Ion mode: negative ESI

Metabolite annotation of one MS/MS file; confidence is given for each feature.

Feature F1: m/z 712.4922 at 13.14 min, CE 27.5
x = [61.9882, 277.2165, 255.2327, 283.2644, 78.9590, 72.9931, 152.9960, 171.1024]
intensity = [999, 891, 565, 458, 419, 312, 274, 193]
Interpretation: Composition C39H71NO8P-; not identified further. Class: Glycerophospholipids. Confidence 0.94.
Assigned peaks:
72.9931 C2HO3-
78.9590 O3P-
171.1024 C9H15O3-
277.2165 C18H29O2-
283.2644 C18H35O2-

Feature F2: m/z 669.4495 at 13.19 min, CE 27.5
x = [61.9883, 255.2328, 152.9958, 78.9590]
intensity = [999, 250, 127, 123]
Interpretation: Level 3: PA 34:3 | C37H67O8P | [M-H]-.
Assigned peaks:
78.9590 O3P-

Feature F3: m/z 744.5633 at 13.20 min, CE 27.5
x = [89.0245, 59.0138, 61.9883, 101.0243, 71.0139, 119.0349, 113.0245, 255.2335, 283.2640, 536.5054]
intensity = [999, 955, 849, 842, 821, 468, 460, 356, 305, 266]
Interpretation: Composition C41H78NO10-; not identified further. Confidence 0.92.
Assigned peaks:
59.0138 C2H3O2-
71.0139 C3H3O2-
89.0245 C3H5O3-
101.0243 C4H5O3-
113.0245 C5H5O3-
119.0349 C4H7O4-
283.2640 C18H35O2-
536.5054 C34H66NO3-

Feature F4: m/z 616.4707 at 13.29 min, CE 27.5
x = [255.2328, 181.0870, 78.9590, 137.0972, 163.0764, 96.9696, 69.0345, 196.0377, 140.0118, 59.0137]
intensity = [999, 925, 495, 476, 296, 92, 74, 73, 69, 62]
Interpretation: Lipid CerP 34:1;O2 (C34H68NO6P, [M-H]-); chains and positions are not fixed. Confidence 0.91.
Assigned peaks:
59.0137 C2H3O2-
69.0345 C4H5O-
78.9590 O3P-
96.9696 H2O4P-
137.0972 C9H13O-
140.0118 C2H7NO4P-
163.0764 C10H11O2-
181.0870 C10H13O3-
196.0377 C5H11NO5P-

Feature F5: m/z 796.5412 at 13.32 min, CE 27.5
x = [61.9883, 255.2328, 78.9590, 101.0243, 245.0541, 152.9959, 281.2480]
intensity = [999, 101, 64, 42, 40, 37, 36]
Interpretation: Unknown.

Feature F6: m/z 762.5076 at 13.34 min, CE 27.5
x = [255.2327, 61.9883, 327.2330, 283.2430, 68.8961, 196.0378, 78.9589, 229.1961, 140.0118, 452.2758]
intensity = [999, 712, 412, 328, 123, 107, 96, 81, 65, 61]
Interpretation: Head-group and chain ions give phosphatidylethanolamine: PE 16:0_22:6, C43H74NO8P, [M-H]-. Double-bond positions are not determined.
Assigned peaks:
78.9589 O3P-
140.0118 C2H7NO4P-
196.0378 C5H11NO5P-
229.1961 C17H25-
283.2430 C21H31-
327.2330 C22H31O2-

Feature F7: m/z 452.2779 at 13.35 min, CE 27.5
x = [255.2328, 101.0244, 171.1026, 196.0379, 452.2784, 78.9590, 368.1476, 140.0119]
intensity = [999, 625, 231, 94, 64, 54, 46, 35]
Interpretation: Lipid: LPE 16:0 (C21H44NO7P, [M-H]-).
Assigned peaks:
78.9590 O3P-
101.0244 C4H5O3-
171.1026 C9H15O3-
196.0379 C5H11NO5P-
452.2784 precursor

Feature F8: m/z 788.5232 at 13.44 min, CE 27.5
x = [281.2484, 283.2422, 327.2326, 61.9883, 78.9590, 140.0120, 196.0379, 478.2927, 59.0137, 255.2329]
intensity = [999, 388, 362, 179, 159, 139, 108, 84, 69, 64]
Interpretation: Level 3: PE 18:1_22:6 | C45H76NO8P | [M-H]-.
Assigned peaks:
59.0137 C2H3O2-
78.9590 O3P-
140.0120 C2H7NO4P-
196.0379 C5H11NO5P-
281.2484 C18H33O2-
283.2422 C21H31-
327.2326 C22H31O2-
478.2927 C23H45NO7P-
